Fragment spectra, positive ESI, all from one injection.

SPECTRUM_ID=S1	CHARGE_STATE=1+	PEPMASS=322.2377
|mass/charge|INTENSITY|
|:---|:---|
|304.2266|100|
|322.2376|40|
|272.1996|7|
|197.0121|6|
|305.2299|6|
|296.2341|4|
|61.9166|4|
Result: Likely formula C19H31NO3 ([M+H]+, ion C19H32NO3+). (p = 0.98). Elutes at 262 s.
Peak assignments: 322.2376 precursor; 304.2266 C19H30NO2+ loss of H2O

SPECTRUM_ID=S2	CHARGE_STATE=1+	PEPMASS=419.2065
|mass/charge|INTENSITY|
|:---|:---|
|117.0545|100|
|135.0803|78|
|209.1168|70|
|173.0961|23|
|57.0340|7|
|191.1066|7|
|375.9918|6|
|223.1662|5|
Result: Likely formula C23H30O7 ([M+H]+, ion C23H31O7+). (p = 1.00). Elutes at 274 s.
Peak assignments: 209.1168 C12H17O3+; 191.1066 C12H15O2+; 173.0961 C12H13O+; 135.0803 C9H11O+; 117.0545 C5H9O3+; 57.0340 C3H5O+
Chance of each structure for C23H30O7 [M+H]+: CC(=O)OCC(O)COc1ccc(C(C)(C)c2ccc(OCC(O)CO)cc2)cc1 (in silico) 14%; CC(=O)OC(CO)COc1ccc(C(C)(C)c2ccc(OCC(O)CO)cc2)cc1 (in silico) 5%; other 81%

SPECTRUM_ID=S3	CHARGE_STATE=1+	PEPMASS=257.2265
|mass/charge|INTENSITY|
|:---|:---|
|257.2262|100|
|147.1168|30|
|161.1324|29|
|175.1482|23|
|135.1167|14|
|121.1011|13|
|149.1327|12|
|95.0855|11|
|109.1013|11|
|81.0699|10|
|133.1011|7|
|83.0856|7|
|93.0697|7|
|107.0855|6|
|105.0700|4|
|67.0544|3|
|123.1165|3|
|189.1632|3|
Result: The ion is C19H29+. Class: Steroids and steroid derivatives. (p = 1.00). Elutes at 267 s.
Peak assignments: 257.2262 precursor; 189.1632 C14H21+ loss of C5H8; 175.1482 C13H19+ loss of C6H10; 161.1324 C12H17+ loss of C7H12; 149.1327 C11H17+; 147.1168 C11H15+; 135.1167 C10H15+; 133.1011 C10H13+; 123.1165 C9H15+; 121.1011 C9H13+; 109.1013 C8H13+; 107.0855 C8H11+; 105.0700 C8H9+; 95.0855 C7H11+; 93.0697 C7H9+; 83.0856 C6H11+; 81.0699 C6H9+; 67.0544 C5H7+
Chance of each structure: Androstane-3,17-diol, CC12CCC3C(CCC4CC(O)CCC43C)C1CCC2O as [M+H-2H2O]+ 17%; CC12CCCC1C1CC=C3CC(O)CCC3(C)C1CC2 as [M+H-H2O]+ 9%; CC12CCCC=C1CCC1C2CCC2(C)C(O)CCC12 as [M+H-H2O]+ 9%; other 65%

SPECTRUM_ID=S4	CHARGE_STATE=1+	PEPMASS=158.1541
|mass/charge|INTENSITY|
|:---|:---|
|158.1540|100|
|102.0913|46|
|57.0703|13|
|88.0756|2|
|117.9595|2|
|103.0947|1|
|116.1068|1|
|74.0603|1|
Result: Likely formula C9H19NO ([M+H]+, ion C9H20NO+). (p = 0.98). Elutes at 275 s.
Peak assignments: 158.1540 precursor; 102.0913 C5H12NO+ loss of C4H8; 88.0756 C4H10NO+ loss of C5H10; 57.0703 C4H9+

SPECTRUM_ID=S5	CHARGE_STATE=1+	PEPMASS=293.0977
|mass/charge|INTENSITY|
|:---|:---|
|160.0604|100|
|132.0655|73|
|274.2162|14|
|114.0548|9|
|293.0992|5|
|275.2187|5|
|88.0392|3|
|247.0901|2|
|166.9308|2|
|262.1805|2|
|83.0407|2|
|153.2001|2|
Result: Level 2: EDTA | C10H16N2O8 | [M+H]+ | O=C(O)CN(CCN(CC(=O)O)CC(=O)O)CC(=O)O. Compound class: Organic acids and derivatives / Carboxylic acids and derivatives. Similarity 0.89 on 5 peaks. Elutes at 259 s.
Peak assignments: 293.0992 precursor; 160.0604 C6H10NO4+ from *CCN(CC(=O)O)CC(=O)O; 132.0655 C5H10NO3+; 114.0548 C5H8NO2+; 88.0392 C3H6NO2+

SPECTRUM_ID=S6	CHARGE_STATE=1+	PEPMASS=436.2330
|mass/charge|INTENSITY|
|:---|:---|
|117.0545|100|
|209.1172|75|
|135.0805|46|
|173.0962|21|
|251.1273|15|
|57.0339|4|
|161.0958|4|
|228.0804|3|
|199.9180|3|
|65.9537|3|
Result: Likely formula C23H30O7 ([M+NH4]+, ion C23H34NO7+). (p = 1.00). Elutes at 272 s.
Peak assignments: 251.1273 C14H19O4+; 209.1172 C12H17O3+; 173.0962 C12H13O+; 135.0805 C9H11O+; 117.0545 C5H9O3+
Chance of each structure for C23H30O7 [M+NH4]+: CC(=O)OCC(O)COc1ccc(C(C)(C)c2ccc(OCC(O)CO)cc2)cc1 (in silico) 20%; CC(=O)OC(CO)COc1ccc(C(C)(C)c2ccc(OCC(O)CO)cc2)cc1 (in silico) 4%; other 76%

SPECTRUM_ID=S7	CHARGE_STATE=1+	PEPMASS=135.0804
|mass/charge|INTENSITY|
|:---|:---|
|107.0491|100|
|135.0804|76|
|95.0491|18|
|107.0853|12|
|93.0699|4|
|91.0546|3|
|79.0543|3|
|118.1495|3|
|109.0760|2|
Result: The ion is C9H11O+. Class: Phenol ethers. (p = 1.00). Elutes at 274 s.
Peak assignments: 135.0804 precursor; 107.0853 C8H11+ loss of CO; 107.0491 C7H7O+ loss of C2H4; 95.0491 C6H7O+ loss of C3H4; 93.0699 C7H9+ loss of C2H2O

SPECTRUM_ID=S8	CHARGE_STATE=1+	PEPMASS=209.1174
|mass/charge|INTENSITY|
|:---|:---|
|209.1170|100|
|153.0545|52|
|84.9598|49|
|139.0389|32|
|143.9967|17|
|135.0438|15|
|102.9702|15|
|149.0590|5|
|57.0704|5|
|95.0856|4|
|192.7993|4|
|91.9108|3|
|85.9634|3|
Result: The ion is C12H17O3+. (p = 1.00). Elutes at 270 s.
Peak assignments: 209.1170 precursor; 153.0545 C8H9O3+ loss of C4H8; 149.0590 C9H9O2+ loss of C3H8O; 139.0389 C7H7O3+ loss of C5H10; 135.0438 C8H7O2+ loss of C4H10O; 95.0856 C7H11+; 57.0704 C4H9+
Chance of each structure for C12H16O3 [M+H]+: 1-(2,4-dihydroxyphenyl)-3-methylpentan-1-one, CCC(C)CC(=O)c1ccc(O)cc1O 10%; 1-(2,4-dihydroxyphenyl)-3,3-dimethylbutan-1-one, CC(C)(C)CC(=O)c1ccc(O)cc1O 3%; other 87%

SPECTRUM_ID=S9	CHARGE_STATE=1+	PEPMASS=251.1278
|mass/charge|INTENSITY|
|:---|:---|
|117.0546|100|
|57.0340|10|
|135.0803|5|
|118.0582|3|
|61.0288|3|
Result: The ion is C14H19O4+. (p = 0.98). Elutes at 273 s.
Peak assignments: 135.0803 C9H11O+; 117.0546 C5H9O3+; 57.0340 C3H5O+
Chance of each structure for C14H18O4 [M+H]+: (2-benzyl-2-methyl-1,3-dioxolan-4-yl)methyl acetate, CC(=O)OCC1COC(C)(Cc2ccccc2)O1 10%; [2-(1-phenylethyl)-1,3-dioxolan-4-yl]methyl acetate, CC(=O)OCC1COC(C(C)c2ccccc2)O1 7%; other 83%

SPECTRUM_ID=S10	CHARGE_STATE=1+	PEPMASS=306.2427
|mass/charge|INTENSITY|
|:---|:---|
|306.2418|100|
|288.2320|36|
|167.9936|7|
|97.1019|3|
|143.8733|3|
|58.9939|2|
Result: The ion is C19H32NO2+. (p = 0.99). Elutes at 269 s.
Peak assignments: 306.2418 precursor; 288.2320 C19H30NO+ loss of H2O; 97.1019 C7H13+

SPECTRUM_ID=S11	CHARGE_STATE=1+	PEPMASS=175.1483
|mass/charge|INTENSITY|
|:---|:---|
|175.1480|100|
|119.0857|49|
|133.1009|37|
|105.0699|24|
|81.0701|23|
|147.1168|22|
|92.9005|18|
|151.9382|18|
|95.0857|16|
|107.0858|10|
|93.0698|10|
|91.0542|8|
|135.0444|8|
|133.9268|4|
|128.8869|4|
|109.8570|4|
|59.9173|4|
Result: The ion is C13H19+. (p = 1.00). Elutes at 279 s.
Peak assignments: 175.1480 precursor; 147.1168 C11H15+ loss of C2H4; 133.1009 C10H13+ loss of C3H6; 119.0857 C9H11+ loss of C4H8; 107.0858 C8H11+ loss of C5H8; 105.0699 C8H9+ loss of C5H10; 95.0857 C7H11+ loss of C6H8; 93.0698 C7H9+ loss of C6H10; 91.0542 C7H7+ loss of C6H12; 81.0701 C6H9+ loss of C7H10

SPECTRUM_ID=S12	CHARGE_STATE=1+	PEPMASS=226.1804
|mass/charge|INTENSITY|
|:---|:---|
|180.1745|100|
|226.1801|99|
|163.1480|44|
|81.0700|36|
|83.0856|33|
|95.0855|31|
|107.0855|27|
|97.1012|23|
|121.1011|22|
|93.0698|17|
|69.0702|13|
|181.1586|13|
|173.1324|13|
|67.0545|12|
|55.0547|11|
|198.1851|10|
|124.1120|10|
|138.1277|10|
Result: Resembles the [M+H-H2O]+ spectrum of FA 13:1;O2 (m/z 227.1642); the precursor differs by +HN -O. (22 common, 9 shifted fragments) That gives C13H24NO2+. Most simply O replaced by NH (such as acid to amide), position undetermined. The formula is firmer than the structure. Elutes at 258 s.
Peak assignments: 226.1801 precursor; 181.1586 C12H21O+ loss of CH3NO; 180.1745 C12H22N+ loss of CH2O2; 163.1480 C12H19+ loss of CH5NO2; 138.1277 C9H16N+ loss of C4H8O2; 124.1120 C8H14N+; 121.1011 C9H13+; 107.0855 C8H11+; 97.1012 C7H13+; 95.0855 C7H11+; 93.0698 C7H9+; 83.0856 C6H11+; 81.0700 C6H9+; 69.0702 C5H9+; 67.0545 C5H7+; 55.0547 C4H7+

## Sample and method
Organism or sample type: Homo sapiens
Instrument: Q Exactive
Time: Visit2
Clinical group: sleep deprivation
Extract: methanol-water (4:1)
Sampling clock time: 23:15
Material: blood plasma
Method: C18 positive mode Q Exactive
Project: ONR Primary - Human-Plasma
